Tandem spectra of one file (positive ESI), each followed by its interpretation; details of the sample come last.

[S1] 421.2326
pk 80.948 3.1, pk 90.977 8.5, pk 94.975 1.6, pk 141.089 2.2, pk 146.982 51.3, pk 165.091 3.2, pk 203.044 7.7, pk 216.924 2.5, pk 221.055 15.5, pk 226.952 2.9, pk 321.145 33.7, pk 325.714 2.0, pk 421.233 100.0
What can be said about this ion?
Likely formula C18H39O7P ([M+Na]+, ion C18H39NaO7P+). Likely class: Organic phosphoric acids and derivatives. Confidence 0.99. Eluted at 6.5 min.
Chance of each structure for C18H39O7P [M+Na]+: Tri(butoxyethyl)phosphate, CCCCOCCOP(=O)(OCCOCCCC)OCCOCCCC: 17%; something else: 83%
Assigned peaks: m/z 141.089 C6H14NaO2+; m/z 146.982 C2H5NaO4P+; m/z 165.091 C10H13O2+; m/z 203.044 C6H13NaO4P+; m/z 221.055 C6H15NaO5P+; m/z 321.145 C12H27NaO6P+; m/z 421.233 precursor

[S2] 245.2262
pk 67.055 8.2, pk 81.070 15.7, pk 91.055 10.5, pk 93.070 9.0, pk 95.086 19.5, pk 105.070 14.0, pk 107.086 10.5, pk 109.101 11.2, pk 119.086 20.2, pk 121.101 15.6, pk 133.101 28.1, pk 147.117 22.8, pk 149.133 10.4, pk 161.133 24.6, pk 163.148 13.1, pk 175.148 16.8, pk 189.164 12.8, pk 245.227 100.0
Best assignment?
Ion formula C18H29+; adduct and structure open. Confidence 1.00. Eluted at 6.5 min.
Assigned peaks: m/z 67.055 C5H7+; m/z 81.070 C6H9+; m/z 91.055 C7H7+; m/z 93.070 C7H9+; m/z 95.086 C7H11+; m/z 105.070 C8H9+; m/z 107.086 C8H11+; m/z 109.101 C8H13+; m/z 119.086 C9H11+; m/z 121.101 C9H13+; m/z 133.101 C10H13+; m/z 147.117 C11H15+ loss of C7H14; m/z 149.133 C11H17+ loss of C7H12; m/z 161.133 C12H17+ loss of C6H12; m/z 163.148 C12H19+ loss of C6H10; m/z 175.148 C13H19+ loss of C5H10; m/z 189.164 C14H21+ loss of C4H8; m/z 245.227 precursor

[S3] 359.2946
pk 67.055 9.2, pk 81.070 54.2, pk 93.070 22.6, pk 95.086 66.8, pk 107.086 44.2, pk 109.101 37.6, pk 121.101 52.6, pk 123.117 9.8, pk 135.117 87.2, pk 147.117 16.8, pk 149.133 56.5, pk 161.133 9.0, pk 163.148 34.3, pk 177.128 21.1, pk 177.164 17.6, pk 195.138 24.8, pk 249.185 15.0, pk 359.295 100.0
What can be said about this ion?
C24H40O3, seen as [M+H-H2O]+. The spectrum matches Lithocholic acid, O=C(O)CCC(C)C1CCC2C3CCC4CC(O)CCC4(C)C3CCC12C (MSI level 2). Compound class: Steroids and steroid derivatives. Eluted at 6.6 min.
Assigned peaks: m/z 67.055 C5H7+; m/z 81.070 C6H9+; m/z 93.070 C7H9+; m/z 95.086 C7H11+; m/z 107.086 C8H11+; m/z 109.101 C8H13+; m/z 121.101 C9H13+; m/z 123.117 C9H15+; m/z 135.117 C10H15+; m/z 147.117 C11H15+; m/z 149.133 C11H17+; m/z 161.133 C12H17+; m/z 163.148 C12H19+; m/z 177.128 C12H17O+; m/z 177.164 C13H21+; m/z 195.138 C12H19O2+; m/z 249.185 C16H25O2+; m/z 359.295 precursor

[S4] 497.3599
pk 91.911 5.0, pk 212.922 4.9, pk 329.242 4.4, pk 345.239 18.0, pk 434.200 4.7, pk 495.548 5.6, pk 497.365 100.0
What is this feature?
Unknown. Eluted at 6.6 min.

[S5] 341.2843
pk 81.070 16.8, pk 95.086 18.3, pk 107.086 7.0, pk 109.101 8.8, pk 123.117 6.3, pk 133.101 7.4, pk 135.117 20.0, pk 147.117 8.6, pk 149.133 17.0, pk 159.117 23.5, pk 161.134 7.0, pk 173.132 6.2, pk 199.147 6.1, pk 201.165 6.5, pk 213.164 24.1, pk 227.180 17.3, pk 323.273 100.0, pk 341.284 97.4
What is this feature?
Ion formula C24H37O+; adduct and structure open. Likely class: Steroids and steroid derivatives. Confidence 1.00. Eluted at 6.6 min.
Assigned peaks: m/z 81.070 C6H9+; m/z 95.086 C7H11+; m/z 107.086 C8H11+; m/z 109.101 C8H13+; m/z 123.117 C9H15+; m/z 133.101 C10H13+; m/z 135.117 C10H15+; m/z 147.117 C11H15+; m/z 149.133 C11H17+; m/z 159.117 C12H15+; m/z 161.134 C12H17+; m/z 173.132 C13H17+; m/z 201.165 C15H21+; m/z 213.164 C16H21+; m/z 227.180 C17H23+; m/z 323.273 C24H35+ loss of H2O; m/z 341.284 precursor

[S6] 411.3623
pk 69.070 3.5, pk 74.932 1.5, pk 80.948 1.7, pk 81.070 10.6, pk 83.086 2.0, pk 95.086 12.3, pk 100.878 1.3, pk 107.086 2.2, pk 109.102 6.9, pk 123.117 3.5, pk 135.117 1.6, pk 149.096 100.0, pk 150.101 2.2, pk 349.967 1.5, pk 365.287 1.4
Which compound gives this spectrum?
Ion formula C29H47O+; adduct and structure open. Likely class: Prenol lipids. Confidence 0.92. Eluted at 6.7 min.
Assigned peaks: m/z 81.070 C6H9+; m/z 95.086 C7H11+; m/z 109.102 C8H13+; m/z 149.096 C10H13O+

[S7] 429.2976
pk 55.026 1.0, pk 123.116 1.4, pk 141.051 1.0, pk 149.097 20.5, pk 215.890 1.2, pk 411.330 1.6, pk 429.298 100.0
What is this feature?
No annotation. Eluted at 6.7 min.

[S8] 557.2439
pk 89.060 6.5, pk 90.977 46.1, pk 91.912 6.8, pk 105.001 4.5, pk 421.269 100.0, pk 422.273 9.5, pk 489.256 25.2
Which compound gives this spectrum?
Unassigned. Eluted at 6.7 min.

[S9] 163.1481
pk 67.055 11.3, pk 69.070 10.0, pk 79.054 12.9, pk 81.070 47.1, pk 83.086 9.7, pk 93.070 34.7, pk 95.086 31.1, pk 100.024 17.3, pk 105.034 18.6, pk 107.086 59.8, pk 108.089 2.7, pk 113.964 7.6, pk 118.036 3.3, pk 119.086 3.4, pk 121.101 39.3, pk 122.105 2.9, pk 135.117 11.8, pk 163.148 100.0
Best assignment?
Ion formula C12H19+; adduct and structure open. Confidence 0.99. Eluted at 6.7 min.
Assigned peaks: m/z 67.055 C5H7+ loss of C7H12; m/z 69.070 C5H9+ loss of C7H10; m/z 79.054 C6H7+ loss of C6H12; m/z 81.070 C6H9+ loss of C6H10; m/z 83.086 C6H11+ loss of C6H8; m/z 93.070 C7H9+ loss of C5H10; m/z 95.086 C7H11+ loss of C5H8; m/z 107.086 C8H11+ loss of C4H8; m/z 119.086 C9H11+ loss of C3H8; m/z 121.101 C9H13+ loss of C3H6; m/z 135.117 C10H15+ loss of C2H4; m/z 163.148 precursor

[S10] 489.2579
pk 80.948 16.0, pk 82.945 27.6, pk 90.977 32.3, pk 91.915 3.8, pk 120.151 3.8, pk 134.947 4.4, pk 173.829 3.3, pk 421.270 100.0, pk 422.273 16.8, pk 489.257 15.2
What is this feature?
Unassigned. Eluted at 6.7 min.

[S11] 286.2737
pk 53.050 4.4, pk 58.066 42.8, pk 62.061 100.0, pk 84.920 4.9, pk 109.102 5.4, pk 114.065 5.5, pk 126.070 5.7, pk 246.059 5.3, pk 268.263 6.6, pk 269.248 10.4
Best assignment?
Fragments are those of a N-acylethanolamine. Mass fits NAE 15:0, C17H35NO2, as [M+H]+. Eluted at 6.8 min.
Assigned peaks: m/z 58.066 C3H8N+; m/z 62.061 C2H8NO+; m/z 109.102 C8H13+; m/z 268.263 C17H34NO+ loss of H2O; m/z 269.248 C17H33O2+ loss of NH3

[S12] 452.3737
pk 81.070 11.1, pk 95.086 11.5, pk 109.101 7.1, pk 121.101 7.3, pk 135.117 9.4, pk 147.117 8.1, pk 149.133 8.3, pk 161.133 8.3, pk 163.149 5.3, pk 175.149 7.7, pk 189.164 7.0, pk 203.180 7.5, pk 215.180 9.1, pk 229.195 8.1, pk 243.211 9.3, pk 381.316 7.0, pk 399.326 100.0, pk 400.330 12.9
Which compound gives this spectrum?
Level 3: related to the [M+NH4]+ ion of ChenoDeoxyCholic acid, CC(CCC(=O)O)C1CCC2C3C(O)CC4CC(O)CCC4(C)C3CCC12C, with +C3H6 (+42.0470 Da). Likely C27H46O4, observed as [M+NH4]+. The scaffold is a hypothesis. Eluted at 6.8 min.
Assigned peaks: m/z 81.070 C6H9+; m/z 95.086 C7H11+; m/z 109.101 C8H13+; m/z 121.101 C9H13+; m/z 135.117 C10H15+; m/z 147.117 C11H15+; m/z 149.133 C11H17+; m/z 161.133 C12H17+; m/z 163.149 C12H19+; m/z 175.149 C13H19+; m/z 189.164 C14H21+; m/z 203.180 C15H23+; m/z 215.180 C16H23+; m/z 229.195 C17H25+; m/z 243.211 C18H27+; m/z 381.316 C27H41O+ loss of H9NO3; m/z 399.326 C27H43O2+ loss of 2 H2O + NH3

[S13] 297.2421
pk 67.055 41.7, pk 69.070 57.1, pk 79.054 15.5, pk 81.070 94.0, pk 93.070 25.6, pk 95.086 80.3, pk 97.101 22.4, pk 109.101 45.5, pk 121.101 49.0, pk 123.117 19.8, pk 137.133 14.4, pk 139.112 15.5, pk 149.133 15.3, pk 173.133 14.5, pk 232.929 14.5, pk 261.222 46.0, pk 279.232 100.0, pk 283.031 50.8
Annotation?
Ion formula C18H33O3+; adduct and structure open. Confidence 1.00. Eluted at 6.8 min.
Assigned peaks: m/z 67.055 C5H7+; m/z 69.070 C5H9+; m/z 79.054 C6H7+; m/z 81.070 C6H9+; m/z 93.070 C7H9+; m/z 95.086 C7H11+; m/z 97.101 C7H13+; m/z 109.101 C8H13+; m/z 121.101 C9H13+; m/z 123.117 C9H15+; m/z 137.133 C10H17+; m/z 139.112 C9H15O+; m/z 149.133 C11H17+; m/z 261.222 C18H29O+ loss of 2 H2O; m/z 279.232 C18H31O2+ loss of H2O

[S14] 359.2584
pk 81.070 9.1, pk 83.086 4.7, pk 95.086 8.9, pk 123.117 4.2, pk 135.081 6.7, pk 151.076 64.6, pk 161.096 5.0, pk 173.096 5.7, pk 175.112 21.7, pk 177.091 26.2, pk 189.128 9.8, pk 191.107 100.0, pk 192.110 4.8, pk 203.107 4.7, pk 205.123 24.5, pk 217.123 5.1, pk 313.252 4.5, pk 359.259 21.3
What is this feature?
Ion formula C23H35O3+; adduct and structure open. Confidence 1.00. Eluted at 6.8 min.
Assigned peaks: m/z 81.070 C6H9+; m/z 83.086 C6H11+; m/z 95.086 C7H11+; m/z 123.117 C9H15+; m/z 135.081 C9H11O+; m/z 151.076 C9H11O2+; m/z 161.096 C11H13O+; m/z 173.096 C12H13O+; m/z 175.112 C12H15O+; m/z 177.091 C11H13O2+; m/z 189.128 C13H17O+; m/z 191.107 C12H15O2+; m/z 203.107 C13H15O2+; m/z 205.123 C13H17O2+; m/z 217.123 C14H17O2+; m/z 313.252 C22H33O+ loss of CH2O2; m/z 359.259 precursor

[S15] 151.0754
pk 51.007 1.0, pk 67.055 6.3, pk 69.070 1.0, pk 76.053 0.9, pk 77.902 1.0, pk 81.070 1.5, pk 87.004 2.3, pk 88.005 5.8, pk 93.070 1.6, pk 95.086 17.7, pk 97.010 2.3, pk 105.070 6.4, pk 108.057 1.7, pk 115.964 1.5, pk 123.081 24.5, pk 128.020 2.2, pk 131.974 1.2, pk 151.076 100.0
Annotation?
Ion formula C9H11O2+; adduct and structure open. Confidence 0.99. Eluted at 6.8 min.
Assigned peaks: m/z 67.055 C5H7+ loss of C4H4O2; m/z 69.070 C5H9+ loss of C4H2O2; m/z 81.070 C6H9+ loss of C3H2O2; m/z 93.070 C7H9+ loss of C2H2O2; m/z 95.086 C7H11+ loss of C2O2; m/z 105.070 C8H9+ loss of CH2O2; m/z 123.081 C8H11O+ loss of CO; m/z 151.076 precursor

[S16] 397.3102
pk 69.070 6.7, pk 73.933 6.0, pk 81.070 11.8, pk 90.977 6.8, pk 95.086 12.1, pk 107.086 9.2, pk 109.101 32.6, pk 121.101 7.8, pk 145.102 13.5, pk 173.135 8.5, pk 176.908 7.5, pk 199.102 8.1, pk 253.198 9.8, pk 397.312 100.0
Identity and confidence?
Ion formula C27H41O2+; adduct and structure open. Confidence 0.94. Eluted at 6.9 min.
Chance of each structure for C27H40O2 [M+H]+: C=C1CCC(O)CC1=CC=C1CCCC2(C)C(C(C)CC=CC(C)(C)O)=CCC12: 10%; CC(C=CC(O)C1CC1)C1CCC2C3=CC=C4CC(O)CCC4(C)C3CCC21C: 8%; C=C1CCC(O)CC1=CC=C1CCCC2(C)C1CCC2C(C)C=CC=C(C)CO: 6%; something else: 76%
Assigned peaks: m/z 69.070 C5H9+; m/z 81.070 C6H9+; m/z 95.086 C7H11+; m/z 107.086 C8H11+; m/z 109.101 C8H13+; m/z 121.101 C9H13+; m/z 145.102 C11H13+; m/z 397.312 precursor

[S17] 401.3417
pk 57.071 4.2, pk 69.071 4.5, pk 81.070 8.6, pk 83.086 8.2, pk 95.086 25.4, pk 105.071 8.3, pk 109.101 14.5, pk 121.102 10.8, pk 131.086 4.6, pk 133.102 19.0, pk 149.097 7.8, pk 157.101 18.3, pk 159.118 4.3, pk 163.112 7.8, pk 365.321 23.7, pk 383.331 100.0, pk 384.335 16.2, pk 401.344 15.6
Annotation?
Ion formula C27H45O2+; adduct and structure open. Likely class: Steroids and steroid derivatives. Confidence 1.00. Eluted at 6.9 min.
Assigned peaks: m/z 57.071 C4H9+; m/z 69.071 C5H9+; m/z 81.070 C6H9+; m/z 83.086 C6H11+; m/z 95.086 C7H11+; m/z 105.071 C8H9+; m/z 109.101 C8H13+; m/z 121.102 C9H13+; m/z 131.086 C10H11+; m/z 133.102 C10H13+; m/z 149.097 C10H13O+; m/z 157.101 C12H13+; m/z 159.118 C12H15+; m/z 163.112 C11H15O+; m/z 365.321 C27H41+ loss of 2 H2O; m/z 383.331 C27H43O+ loss of H2O; m/z 401.344 precursor

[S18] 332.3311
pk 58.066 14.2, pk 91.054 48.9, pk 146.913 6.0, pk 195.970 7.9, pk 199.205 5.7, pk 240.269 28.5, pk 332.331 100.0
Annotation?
[M]+ of C23H42N: Benzyl-dimethyl-tetradecylammonium, CCCCCCCCCCCCCC[N+](C)(C)Cc1ccccc1, or an isomer much like it. Likely class: Benzene and substituted derivatives. Confidence 0.94. Eluted at 6.9 min.
Chance of each structure for C23H42N [M]+: Benzyl-dimethyl-tetradecylammonium, CCCCCCCCCCCCCC[N+](C)(C)Cc1ccccc1: 94%; something else: 6%
Assigned peaks: m/z 58.066 C3H8N+; m/z 91.054 C7H7+; m/z 240.269 C16H34N+ loss of C7H8; m/z 332.331 precursor

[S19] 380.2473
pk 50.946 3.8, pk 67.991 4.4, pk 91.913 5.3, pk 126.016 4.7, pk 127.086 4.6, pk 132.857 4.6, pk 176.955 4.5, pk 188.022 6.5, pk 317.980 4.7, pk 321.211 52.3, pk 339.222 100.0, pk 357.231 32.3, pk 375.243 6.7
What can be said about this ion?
Not annotated. Eluted at 6.9 min.

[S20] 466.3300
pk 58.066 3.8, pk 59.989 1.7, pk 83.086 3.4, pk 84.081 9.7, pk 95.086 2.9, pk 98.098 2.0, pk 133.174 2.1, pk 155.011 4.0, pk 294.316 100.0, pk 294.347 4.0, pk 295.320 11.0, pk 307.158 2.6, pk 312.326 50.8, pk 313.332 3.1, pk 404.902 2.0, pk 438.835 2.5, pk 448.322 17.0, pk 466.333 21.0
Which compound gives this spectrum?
Likely formula C23H48NO6P ([M+H]+, ion C23H49NO6P+). Likely class: Glycerophospholipids. Confidence 0.96. Eluted at 7.0 min.
Chance of each structure for C23H48NO6P [M+H]+: CCCCCCCCC=CCCCCCCCCNCCOP(=O)(O)OCC(O)CO (in silico): 9%; something else: 91%
Assigned peaks: m/z 84.081 C5H10N+; m/z 294.316 C20H40N+; m/z 312.326 C20H42NO+; m/z 466.333 precursor

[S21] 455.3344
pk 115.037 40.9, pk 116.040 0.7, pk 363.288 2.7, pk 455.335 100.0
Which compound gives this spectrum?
Likely formula C24H48O6 ([M+Na]+, ion C24H48NaO6+). Likely class: Fatty Acyls. Confidence 1.00. Eluted at 7.0 min.
Assigned peaks: m/z 115.037 C3H8NaO3+; m/z 363.288 C21H40NaO3+ loss of C3H8O3; m/z 455.335 precursor

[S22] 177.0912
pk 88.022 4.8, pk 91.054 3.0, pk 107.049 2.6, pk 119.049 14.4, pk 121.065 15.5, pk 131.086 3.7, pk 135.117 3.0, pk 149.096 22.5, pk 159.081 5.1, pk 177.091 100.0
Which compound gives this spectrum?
Ion formula C11H13O2+; adduct and structure open. Confidence 1.00. Eluted at 7.1 min.
Assigned peaks: m/z 91.054 C7H7+ loss of C4H6O2; m/z 107.049 C7H7O+ loss of C4H6O; m/z 119.049 C8H7O+ loss of C3H6O; m/z 121.065 C8H9O+ loss of C3H4O; m/z 131.086 C10H11+ loss of CH2O2; m/z 149.096 C10H13O+ loss of CO; m/z 159.081 C11H11O+ loss of H2O; m/z 177.091 precursor

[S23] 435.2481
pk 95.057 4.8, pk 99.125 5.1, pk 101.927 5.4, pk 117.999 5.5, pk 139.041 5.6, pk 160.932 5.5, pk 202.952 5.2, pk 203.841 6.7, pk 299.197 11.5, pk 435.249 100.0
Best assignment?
Unknown. Eluted at 7.1 min.

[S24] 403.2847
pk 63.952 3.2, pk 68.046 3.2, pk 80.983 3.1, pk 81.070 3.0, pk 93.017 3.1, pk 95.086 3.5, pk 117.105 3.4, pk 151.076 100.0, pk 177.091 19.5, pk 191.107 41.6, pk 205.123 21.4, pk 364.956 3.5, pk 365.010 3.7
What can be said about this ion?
Ion formula C25H39O4+; adduct and structure open. Confidence 1.00. Eluted at 7.1 min.
Assigned peaks: m/z 151.076 C9H11O2+; m/z 177.091 C11H13O2+; m/z 191.107 C12H15O2+; m/z 205.123 C13H17O2+

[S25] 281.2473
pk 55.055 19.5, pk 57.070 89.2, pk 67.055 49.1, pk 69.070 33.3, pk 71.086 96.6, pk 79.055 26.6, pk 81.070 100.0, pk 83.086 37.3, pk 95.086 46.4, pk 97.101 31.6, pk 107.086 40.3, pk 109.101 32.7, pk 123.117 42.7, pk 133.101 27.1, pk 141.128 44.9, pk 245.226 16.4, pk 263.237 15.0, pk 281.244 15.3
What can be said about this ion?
Ion formula C18H33O2+; adduct and structure open. Likely class: Fatty Acyls. Confidence 1.00. Eluted at 7.1 min.
Assigned peaks: m/z 55.055 C4H7+; m/z 57.070 C4H9+; m/z 67.055 C5H7+; m/z 69.070 C5H9+; m/z 71.086 C5H11+; m/z 79.055 C6H7+; m/z 81.070 C6H9+; m/z 83.086 C6H11+; m/z 95.086 C7H11+; m/z 97.101 C7H13+; m/z 107.086 C8H11+; m/z 109.101 C8H13+; m/z 123.117 C9H15+; m/z 133.101 C10H13+; m/z 141.128 C9H17O+; m/z 245.226 C18H29+ loss of 2 H2O; m/z 263.237 C18H31O+ loss of H2O

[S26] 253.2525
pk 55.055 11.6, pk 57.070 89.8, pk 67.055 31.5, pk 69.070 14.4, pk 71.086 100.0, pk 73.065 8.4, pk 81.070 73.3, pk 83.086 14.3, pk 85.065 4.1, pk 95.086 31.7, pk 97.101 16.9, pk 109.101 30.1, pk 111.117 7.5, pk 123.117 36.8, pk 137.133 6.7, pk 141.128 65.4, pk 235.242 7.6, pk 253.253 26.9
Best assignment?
Ion formula C17H33O+; adduct and structure open. Likely class: Fatty Acyls. Confidence 1.00. Eluted at 7.2 min.
Assigned peaks: m/z 55.055 C4H7+; m/z 57.070 C4H9+; m/z 67.055 C5H7+; m/z 69.070 C5H9+; m/z 71.086 C5H11+; m/z 73.065 C4H9O+; m/z 81.070 C6H9+; m/z 83.086 C6H11+; m/z 85.065 C5H9O+; m/z 95.086 C7H11+; m/z 97.101 C7H13+; m/z 109.101 C8H13+; m/z 111.117 C8H15+; m/z 123.117 C9H15+; m/z 137.133 C10H17+; m/z 141.128 C9H17O+; m/z 235.242 C17H31+ loss of H2O; m/z 253.253 precursor

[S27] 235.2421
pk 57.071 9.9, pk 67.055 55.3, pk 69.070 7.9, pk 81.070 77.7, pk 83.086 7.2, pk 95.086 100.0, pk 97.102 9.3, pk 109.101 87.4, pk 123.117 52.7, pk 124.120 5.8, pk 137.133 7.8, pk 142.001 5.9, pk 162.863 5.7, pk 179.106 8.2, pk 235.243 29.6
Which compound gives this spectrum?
Ion formula C17H31+; adduct and structure open. Confidence 1.00. Eluted at 7.2 min.
Chance of each structure: heptadeca-8,10-dien-7-ol, CCCCCCC=CC=CC(O)CCCCCC as [M+H-H2O]+: 14%; heptadeca-9,11-dien-8-ol, CCCCCC=CC=CC(O)CCCCCCC as [M+H-H2O]+: 14%; heptadeca-7,9-dien-6-ol, CCCCCCCC=CC=CC(O)CCCCC as [M+H-H2O]+: 13%; 3Z,6Z,9Z-Heptadecatriene, CCC=CCC=CCC=CCCCCCCC as [M+H]+: 8%; something else: 51%
Assigned peaks: m/z 57.071 C4H9+; m/z 67.055 C5H7+; m/z 69.070 C5H9+; m/z 81.070 C6H9+; m/z 83.086 C6H11+; m/z 95.086 C7H11+; m/z 97.102 C7H13+; m/z 109.101 C8H13+; m/z 123.117 C9H15+; m/z 137.133 C10H17+ loss of C7H14; m/z 235.243 precursor

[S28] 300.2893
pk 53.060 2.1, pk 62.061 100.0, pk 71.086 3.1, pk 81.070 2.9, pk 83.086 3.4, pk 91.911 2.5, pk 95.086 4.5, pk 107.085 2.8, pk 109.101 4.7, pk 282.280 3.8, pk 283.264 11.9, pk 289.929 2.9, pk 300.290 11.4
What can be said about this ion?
C18H37NO2, seen as [M+H]+. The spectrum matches Palmitoylethanolamide, CCCCCCCCCCCCCCCC(=O)NCCO (MSI level 2). Branching and double-bond position are not determined by this spectrum. (Carboximidic acids and derivatives). Eluted at 7.2 min.
Assigned peaks: m/z 62.061 C2H8NO+; m/z 71.086 C5H11+; m/z 81.070 C6H9+; m/z 83.086 C6H11+; m/z 95.086 C7H11+; m/z 109.101 C8H13+; m/z 282.280 C18H36NO+ loss of H2O; m/z 283.264 C18H35O2+ loss of NH3; m/z 300.290 precursor

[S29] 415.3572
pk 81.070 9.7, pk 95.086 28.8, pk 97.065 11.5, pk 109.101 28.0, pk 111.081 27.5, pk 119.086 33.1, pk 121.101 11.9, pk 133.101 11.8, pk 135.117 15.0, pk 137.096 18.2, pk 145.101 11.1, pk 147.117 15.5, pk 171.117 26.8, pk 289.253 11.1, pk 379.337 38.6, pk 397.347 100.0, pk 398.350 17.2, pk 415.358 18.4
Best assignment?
Likely formula C28H46O2 ([M+H]+, ion C28H47O2+). Likely class: Steroids and steroid derivatives. Confidence 0.88. Eluted at 7.4 min.
Assigned peaks: m/z 81.070 C6H9+; m/z 95.086 C7H11+; m/z 97.065 C6H9O+; m/z 109.101 C8H13+; m/z 111.081 C7H11O+; m/z 119.086 C9H11+; m/z 121.101 C9H13+; m/z 133.101 C10H13+; m/z 135.117 C10H15+; m/z 137.096 C9H13O+; m/z 145.101 C11H13+; m/z 147.117 C11H15+; m/z 171.117 C13H15+; m/z 289.253 C20H33O+; m/z 379.337 C28H43+ loss of 2 H2O; m/z 397.347 C28H45O+ loss of H2O; m/z 415.358 precursor

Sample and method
Organism or sample type: Rattus norvegicus
MS platform: Q Exactive
Preparation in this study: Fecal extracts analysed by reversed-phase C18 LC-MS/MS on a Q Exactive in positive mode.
Treatment: prebiotic diet
Material: feces
Setting: normal light-dark cycle
Title: ONR Primary - Rat - fecal
